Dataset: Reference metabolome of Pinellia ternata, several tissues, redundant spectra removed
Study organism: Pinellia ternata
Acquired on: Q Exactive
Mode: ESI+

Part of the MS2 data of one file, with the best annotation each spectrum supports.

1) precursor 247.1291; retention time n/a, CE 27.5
56.9657 : 4.8;
69.0707 : 3.9;
72.0816 : 4.5 [C4H10N+];
86.0970 : 100.0 [C5H12N+];
98.9757 : 5.7;
116.9862 : 3.7;
247.1290 : 4.3 [C10H19N2O5+ precursor]
Annotation: Ion C10H19N2O5+, likely [M+H]+ of C10H18N2O5; structure open. Confidence 0.95.
Candidates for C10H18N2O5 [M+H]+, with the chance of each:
  Ile-Asp, CCC(C)C(N)C(=O)NC(CC(=O)O)C(=O)O: 0.14
  Leu-Asp, CC(C)CC(N)C(=O)NC(CC(=O)O)C(=O)O: 0.12
  Asp-Ile, CCC(C)C(NC(=O)C(N)CC(=O)O)C(=O)O: 0.03
  not listed: 0.71

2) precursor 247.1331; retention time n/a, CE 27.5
55.0551 : 65.6 [C4H7+];
83.0498 : 100.0 [C5H7O+];
91.0548 : 4.1 [C7H7+];
104.9927 : 9.4;
119.0858 : 17.0 [C9H11+];
132.0571 : 3.3;
147.0804 : 41.4 [C10H11O+]
Annotation: Composition C15H19O3+; not identified further. Confidence 1.00.
Candidates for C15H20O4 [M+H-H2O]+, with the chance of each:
  CC=C(C)C(=O)OCC(C)(O)c1ccc(C)cc1O: 0.10
  not listed: 0.90

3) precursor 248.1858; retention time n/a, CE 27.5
55.0551 : 6.9 [C4H7+];
57.0344 : 5.1 [C3H5O+];
67.0551 : 16.8 [C5H7+];
69.0707 : 6.1 [C5H9+];
70.0659 : 28.9 [C4H8N+];
71.0499 : 5.0 [C4H7O+];
79.0550 : 12.7 [C6H7+];
81.0706 : 28.7 [C6H9+];
82.0657 : 3.8 [C5H8N+];
84.0815 : 5.7 [C5H10N+];
91.0549 : 8.6 [C7H7+];
93.0705 : 35.1 [C7H9+];
95.0861 : 27.1 [C7H11+];
96.0814 : 4.5 [C6H10N+];
105.0704 : 4.5 [C8H9+];
107.0859 : 11.3 [C8H11+];
109.1016 : 3.8 [C8H13+];
110.0969 : 6.0 [C7H12N+];
117.0699 : 6.4 [C9H9+];
119.0860 : 6.5 [C9H11+];
121.0651 : 6.9 [C8H9O+];
121.1014 : 4.8 [C9H13+];
133.1012 : 7.0 [C10H13+];
135.0800 : 6.0 [C9H11O+];
135.1169 : 25.3 [C10H15+];
139.0754 : 5.5;
149.1325 : 11.9 [C11H17+];
153.0912 : 3.8 [C9H13O2+];
159.1174 : 11.9 [C12H15+];
177.1275 : 19.4 [C12H17O+];
194.1540 : 20.7 [C12H20NO+];
195.1384 : 24.8 [C12H19O2+];
212.1645 : 69.8 [C12H22NO2+];
213.1482 : 3.5 [C12H21O3+];
230.1752 : 61.0 [C12H24NO3+];
248.1858 : 100.0 [C12H26NO4+ precursor]
Annotation: Ion C12H26NO4+, likely [M+H]+ of C12H25NO4; structure open. Confidence 0.99.

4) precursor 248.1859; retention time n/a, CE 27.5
55.0551 : 5.8 [C4H7+];
57.0344 : 5.2 [C3H5O+];
58.0658 : 3.3;
67.0550 : 14.4 [C5H7+];
69.0706 : 8.2 [C5H9+];
70.0659 : 19.0 [C4H8N+];
71.0498 : 4.2 [C4H7O+];
72.0815 : 3.6 [C4H10N+];
79.0549 : 10.6 [C6H7+];
81.0706 : 17.3 [C6H9+];
83.0497 : 2.9;
84.0812 : 4.4 [C5H10N+];
86.0971 : 3.6 [C5H12N+];
91.0548 : 5.8 [C7H7+];
93.0704 : 20.2 [C7H9+];
95.0861 : 18.7 [C7H11+];
105.0703 : 4.3 [C8H9+];
107.0860 : 6.8 [C8H11+];
109.1015 : 6.1 [C8H13+];
120.0811 : 4.7 [C8H10N+];
121.0846 : 4.6;
121.1012 : 3.7 [C9H13+];
135.1170 : 18.8 [C10H15+];
149.1329 : 7.7 [C11H17+];
153.1275 : 5.4 [C10H17O+];
159.1169 : 3.8 [C12H15+];
168.1749 : 24.8 [C11H22N+];
170.1540 : 15.1 [C10H20NO+];
177.0548 : 3.9;
177.1275 : 6.1 [C12H17O+];
184.1695 : 3.3;
194.1543 : 18.0 [C12H20NO+];
195.1382 : 7.7 [C12H19O2+];
212.1646 : 11.7 [C12H22NO2+];
230.1751 : 82.8 [C12H24NO3+];
248.1857 : 100.0 [C12H26NO4+ precursor]
Annotation: Ion C12H26NO4+, likely [M+H]+ of C12H25NO4; structure open. Confidence 0.96.

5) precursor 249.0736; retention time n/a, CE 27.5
59.0499 : 2.5 [C3H7O+];
81.0343 : 1.6 [C5H5O+];
96.9283 : 1.4;
104.9926 : 3.3;
116.9857 : 1.1;
129.0697 : 2.6 [C10H9+];
131.0856 : 1.7 [C10H11+];
157.0645 : 1.4 [C11H9O+];
159.0797 : 2.5;
161.0970 : 1.5;
176.0444 : 26.0 [C8H9NaO3+•];
187.0746 : 1.4;
218.0553 : 9.7 [C10H11NaO4+•];
219.0633 : 1.9 [C10H12NaO4+];
239.1967 : 1.2;
249.0734 : 100.0 [C11H14NaO5+ precursor]
Annotation: Ion C11H14NaO5+, likely [M+Na]+ of C11H14O5; structure open. Confidence 0.95.

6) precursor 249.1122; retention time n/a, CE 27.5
91.0547 : 6.4 [C7H7+];
105.0703 : 3.8 [C8H9+];
107.0858 : 2.3 [C8H11+];
115.0544 : 2.9 [C9H7+];
116.0623 : 2.6 [C9H8+•];
128.0623 : 7.9 [C10H8+•];
129.0700 : 15.6 [C10H9+];
131.0857 : 15.3 [C10H11+];
133.0649 : 2.6 [C9H9O+];
133.1011 : 2.2 [C10H13+];
141.0697 : 6.7 [C11H9+];
142.0780 : 4.5 [C11H10+•];
143.0855 : 2.6 [C11H11+];
144.0569 : 6.6 [C10H8O+•];
145.0650 : 4.4 [C10H9O+];
146.0723 : 2.6 [C10H10O+•];
157.0650 : 6.8 [C11H9O+];
159.0806 : 23.8 [C11H11O+];
161.0596 : 3.2 [C10H9O2+];
161.0961 : 7.0 [C11H13O+];
169.0762 : 2.7;
170.0726 : 6.4 [C12H10O+•];
171.0801 : 5.2 [C12H11O+];
172.0518 : 2.8 [C11H8O2+•];
173.0597 : 2.7 [C11H9O2+];
175.0755 : 2.5 [C11H11O2+];
187.0754 : 14.5 [C12H11O2+];
189.0554 : 3.3 [C11H9O3+];
189.0908 : 7.4 [C12H13O2+];
198.0673 : 2.0;
203.0705 : 4.9 [C12H11O3+];
204.0782 : 9.3 [C12H12O3+•];
216.0782 : 3.3 [C13H12O3+•];
221.1174 : 2.8 [C13H17O3+];
231.1012 : 5.7 [C14H15O3+];
249.1122 : 100.0 [C14H17O4+ precursor]
Annotation: Composition C14H17O4+; not identified further. Confidence 1.00.

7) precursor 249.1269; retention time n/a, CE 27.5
55.0551 : 10.5 [C4H7+];
56.0504 : 4.0 [C3H6N+];
72.0816 : 100.0 [C4H10N+ valine immonium];
104.0532 : 6.6 [C4H10NS+];
119.0192 : 4.3;
120.0201 : 5.4;
120.0812 : 4.9;
133.0319 : 4.2 [C5H9O2S+ from *C(CCSC)C(=O)O];
150.0585 : 18.7 [C5H12NO2S+ from *NC(CCSC)C(=O)O];
249.1271 : 5.4 [C10H21N2O3S+ precursor]
Annotation: [M+H]+ of C10H20N2O3S; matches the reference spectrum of CSCCC(NC(=O)C(N)C(C)C)C(=O)O.

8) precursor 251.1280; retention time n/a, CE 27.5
59.0501 : 11.5 [C3H7O+];
67.0551 : 9.1 [C5H7+];
69.0708 : 5.7 [C5H9+];
71.0500 : 4.5 [C4H7O+];
79.0550 : 14.6 [C6H7+];
81.0706 : 15.2 [C6H9+];
91.0548 : 11.2 [C7H7+];
93.0705 : 17.0 [C7H9+];
95.0497 : 11.1 [C6H7O+];
95.0863 : 5.1 [C7H11+];
97.0652 : 6.8 [C6H9O+];
98.9847 : 67.7;
99.0446 : 6.6 [C5H7O2+];
105.0703 : 25.0 [C8H9+];
107.0495 : 13.8 [C7H7O+];
107.0859 : 9.2 [C8H11+];
109.0652 : 10.9 [C7H9O+];
117.0703 : 8.8 [C9H9+];
119.0857 : 8.3 [C9H11+];
121.0651 : 15.1 [C8H9O+];
131.0858 : 10.1 [C10H11+];
133.0650 : 6.3 [C9H9O+];
137.0597 : 9.9 [C8H9O2+];
139.0755 : 6.3 [C8H11O2+];
145.0648 : 4.4 [C10H9O+];
145.1013 : 52.7 [C11H13+];
159.1171 : 17.5 [C12H15+];
163.1119 : 100.0 [C11H15O+];
173.0964 : 24.1 [C12H13O+];
187.1118 : 38.1 [C13H15O+];
191.1066 : 17.3 [C12H15O2+];
197.0964 : 7.8 [C14H13O+];
205.1225 : 17.2 [C13H17O2+];
215.1069 : 31.6 [C14H15O2+];
233.1173 : 22.4 [C14H17O3+];
251.1284 : 10.6 [C14H19O4+ precursor]
Annotation: Composition C14H19O4+; not identified further. Confidence 1.00.

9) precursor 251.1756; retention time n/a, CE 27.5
70.0659 : 100.0 [C4H8N+];
72.0816 : 3.4;
98.9847 : 36.9;
136.1122 : 6.3 [C9H14N+];
164.1071 : 5.2 [C10H14NO+];
182.1177 : 32.5 [C10H16NO2+];
233.1651 : 5.0 [C14H21N2O+]
Annotation: Composition C14H23N2O2+; not identified further. Confidence 0.99.

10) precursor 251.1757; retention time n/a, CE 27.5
70.0660 : 100.0 [C4H8N+];
98.9847 : 33.6;
136.1122 : 5.9 [C9H14N+];
164.1074 : 5.9 [C10H14NO+];
182.1177 : 33.5 [C10H16NO2+];
233.1649 : 4.3 [C14H21N2O+];
251.1761 : 5.2 [C14H23N2O2+ precursor]
Annotation: Composition C14H23N2O2+; not identified further. Confidence 0.99.

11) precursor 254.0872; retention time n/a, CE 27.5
61.0293 : 8.5 [C2H5O2+];
71.0134 : 7.3 [C3H3O2+];
75.0449 : 15.5 [C3H7O2+];
87.0447 : 5.8 [C4H7O2+];
89.0241 : 3.2;
103.0395 : 21.7 [C4H7O3+];
131.0340 : 5.8 [C5H7O4+];
159.0291 : 53.5 [C6H7O5+];
187.0240 : 5.9 [C7H7O6+];
219.0500 : 100.0 [C8H11O7+]
Annotation: Ion C8H16NO8+, likely [M+NH4]+ of C8H12O8; structure open. Confidence 0.99.
Candidates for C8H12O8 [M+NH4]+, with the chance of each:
  COC(=O)C(O)C(O)(C(=O)OC)C(=O)OC (in silico): 0.13
  COC(=O)C(O)C(O)(CC(=O)O)C(=O)OC: 0.09
  not listed: 0.78

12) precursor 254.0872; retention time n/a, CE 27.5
61.0294 : 6.7 [C2H5O2+];
71.0135 : 6.9 [C3H3O2+];
75.0449 : 11.9 [C3H7O2+];
87.0447 : 3.9;
103.0393 : 18.7 [C4H7O3+];
131.0338 : 6.4 [C5H7O4+];
159.0290 : 43.7 [C6H7O5+];
187.0242 : 3.9;
219.0500 : 100.0 [C8H11O7+]
Annotation: Ion C8H16NO8+, likely [M+NH4]+ of C8H12O8; structure open. Confidence 0.99.
Candidates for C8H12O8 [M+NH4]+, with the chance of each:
  COC(=O)C(O)C(O)(C(=O)OC)C(=O)OC (in silico): 0.13
  COC(=O)C(O)C(O)(CC(=O)O)C(=O)OC: 0.09
  not listed: 0.78

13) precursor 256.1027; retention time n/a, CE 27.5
55.0189 : 9.2 [C3H3O+];
57.0344 : 26.9 [C3H5O+];
59.0500 : 7.5 [C3H7O+];
70.0086 : 3.5;
71.0134 : 8.7 [C3H3O2+];
71.0499 : 6.8 [C4H7O+];
73.0292 : 11.8 [C3H5O2+];
75.0447 : 3.2;
83.0135 : 4.5 [C4H3O2+];
85.0289 : 10.1 [C4H5O2+];
87.0447 : 14.0 [C4H7O2+];
89.0238 : 6.6 [C3H5O3+];
94.9302 : 9.9;
101.0238 : 31.7 [C4H5O3+];
103.0394 : 3.9;
112.8959 : 21.0;
115.0393 : 35.5 [C5H7O3+];
123.0553 : 4.9;
124.0394 : 43.8;
129.0184 : 40.7 [C5H5O4+];
133.0496 : 10.8 [C5H9O4+];
136.9402 : 21.4;
141.0182 : 3.2;
143.0341 : 21.7 [C6H7O4+];
148.9404 : 26.6;
157.0132 : 29.0 [C6H5O5+];
161.0445 : 34.9 [C6H9O5+];
166.9509 : 12.4;
171.0288 : 14.3 [C7H7O5+];
182.9460 : 4.3;
189.0394 : 100.0 [C7H9O6+];
203.0549 : 34.4 [C8H11O6+];
207.0498 : 4.5 [C7H11O7+];
221.0664 : 11.5 [C8H13O7+]
Annotation: Composition C8H18NO8+; not identified further. Confidence 1.00.

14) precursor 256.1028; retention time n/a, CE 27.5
55.0186 : 9.4 [C3H3O+];
57.0344 : 23.6 [C3H5O+];
59.0501 : 7.4 [C3H7O+];
71.0135 : 7.0 [C3H3O2+];
71.0500 : 8.2 [C4H7O+];
73.0291 : 8.0 [C3H5O2+];
75.0449 : 4.3 [C3H7O2+];
83.0135 : 3.9;
85.0291 : 13.4 [C4H5O2+];
87.0447 : 13.1 [C4H7O2+];
89.0240 : 5.6 [C3H5O3+];
94.9302 : 4.8;
101.0238 : 28.4 [C4H5O3+];
112.8962 : 5.9;
115.0393 : 33.6 [C5H7O3+];
124.0396 : 10.7;
129.0184 : 45.2 [C5H5O4+];
133.0493 : 7.6 [C5H9O4+];
136.9401 : 7.3;
143.0340 : 23.8 [C6H7O4+];
145.0496 : 4.6 [C6H9O4+];
148.9405 : 6.5;
157.0132 : 30.4 [C6H5O5+];
161.0446 : 35.8 [C6H9O5+];
166.9505 : 3.3;
171.0290 : 14.7 [C7H7O5+];
189.0394 : 100.0 [C7H9O6+];
203.0549 : 33.8 [C8H11O6+];
207.0507 : 3.7;
221.0666 : 8.8 [C8H13O7+]
Annotation: Ion C8H18NO8+, likely [M+NH4]+ of C8H14O8; structure open. Confidence 0.97.

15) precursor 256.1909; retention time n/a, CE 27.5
55.0549 : 1.6 [C4H7+];
56.9656 : 2.7;
57.0343 : 7.4 [C3H5O+];
67.0550 : 5.3 [C5H7+];
69.0706 : 2.3 [C5H9+];
72.0815 : 3.1 [C4H10N+];
79.0549 : 7.1 [C6H7+];
81.0705 : 6.9 [C6H9+];
83.0498 : 1.8 [C5H7O+];
91.0548 : 9.6 [C7H7+];
93.0704 : 18.0 [C7H9+];
95.0498 : 2.5 [C6H7O+];
95.0861 : 3.5 [C7H11+];
97.0653 : 3.5 [C6H9O+];
98.0968 : 3.6 [C6H12N+];
98.9758 : 11.6;
99.0808 : 1.4 [C6H11O+];
105.0703 : 7.9 [C8H9+];
107.0859 : 4.0 [C8H11+];
109.0650 : 1.6 [C7H9O+];
109.1015 : 1.5 [C8H13+];
116.9862 : 8.1;
119.0857 : 4.3 [C9H11+];
121.0650 : 1.7 [C8H9O+];
133.0648 : 2.4 [C9H9O+];
133.1013 : 8.2 [C10H13+];
134.9965 : 4.4;
137.0958 : 2.6 [C9H13O+];
147.1167 : 7.7 [C11H15+];
157.1015 : 1.4 [C12H13+];
165.1270 : 2.3 [C11H17O+];
175.1120 : 4.0 [C12H15O+];
193.1223 : 1.9 [C12H17O2+];
232.9648 : 1.4;
238.1802 : 1.4 [C14H24NO2+];
256.1906 : 100.0 [C14H26NO3+ precursor]
Annotation: Composition C14H26NO3+; not identified further. Confidence 0.99.

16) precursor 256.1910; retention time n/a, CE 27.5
55.0551 : 2.2 [C4H7+];
58.0659 : 1.4;
67.0551 : 3.8 [C5H7+];
69.0706 : 1.4;
70.0659 : 10.4 [C4H8N+];
79.0549 : 4.3 [C6H7+];
81.0706 : 5.3 [C6H9+];
82.0660 : 1.9 [C5H8N+];
84.0814 : 1.5 [C5H10N+];
91.0547 : 2.0 [C7H7+];
93.0704 : 4.6 [C7H9+];
95.0861 : 3.1 [C7H11+];
96.0813 : 3.7 [C6H10N+];
98.0969 : 2.0 [C6H12N+];
98.9758 : 1.3;
105.0702 : 1.2;
107.0862 : 1.6 [C8H11+];
110.0969 : 1.7 [C7H12N+];
116.9859 : 1.1;
119.0858 : 1.7 [C9H11+];
121.1017 : 1.9 [C9H13+];
192.1746 : 1.1;
194.1904 : 4.3 [C13H24N+];
220.1697 : 8.0 [C14H22NO+];
238.1802 : 35.1 [C14H24NO2+];
256.1908 : 100.0 [C14H26NO3+ precursor]
Annotation: Ion C14H26NO3+, likely [M+H]+ of C14H25NO3; structure open. Confidence 0.81.

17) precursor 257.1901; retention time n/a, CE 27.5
55.0551 : 5.8 [C4H7+];
57.0344 : 14.0 [C3H5O+];
67.0550 : 12.2 [C5H7+];
79.0549 : 6.8 [C6H7+];
81.0706 : 11.5 [C6H9+];
83.0862 : 4.6 [C6H11+];
91.0548 : 14.8 [C7H7+];
93.0704 : 6.9 [C7H9+];
95.0861 : 10.1 [C7H11+];
98.9757 : 8.5;
105.0703 : 12.9 [C8H9+];
116.9863 : 4.8;
117.0702 : 28.9 [C9H9+];
119.0857 : 10.5 [C9H11+];
128.0623 : 4.5;
129.0700 : 25.2 [C10H9+];
131.0856 : 28.8 [C10H11+];
133.1013 : 6.0 [C10H13+];
141.0694 : 4.5 [C11H9+];
143.0855 : 19.2 [C11H11+];
145.1012 : 50.1 [C11H13+];
147.1167 : 6.3 [C11H15+];
155.0853 : 5.6 [C12H11+];
157.1012 : 22.3 [C12H13+];
159.1169 : 41.7 [C12H15+];
169.1012 : 11.6 [C13H13+];
171.1168 : 8.4 [C13H15+];
173.1324 : 11.6 [C13H17+];
183.1168 : 12.1 [C14H15+];
185.1325 : 71.7 [C14H17+];
197.1326 : 9.0 [C15H17+];
201.1637 : 7.1 [C15H21+];
211.1487 : 4.2 [C16H19+];
229.1947 : 6.6 [C17H25+];
239.1795 : 24.4 [C18H23+];
257.1899 : 100.0 [C18H25O+ precursor]
Annotation: Composition C18H25O+; not identified further. Confidence 1.00.

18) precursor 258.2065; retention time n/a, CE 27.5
55.0551 : 2.3 [C4H7+];
58.0660 : 3.5 [C3H8N+];
67.0551 : 4.0 [C5H7+];
69.0706 : 2.4 [C5H9+];
70.0659 : 14.5 [C4H8N+];
79.0548 : 1.6;
81.0705 : 8.7 [C6H9+];
95.0860 : 7.7 [C7H11+];
222.1852 : 19.2 [C14H24NO+];
240.1957 : 53.2 [C14H26NO2+];
258.2063 : 100.0 [C14H28NO3+ precursor]
Annotation: Ion C14H28NO3+, likely [M+H]+ of C14H27NO3; structure open. Confidence 0.99.
Candidates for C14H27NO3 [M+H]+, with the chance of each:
  CC1NC(CCCCCCCC(=O)O)CCC1O: 0.46
  not listed: 0.54
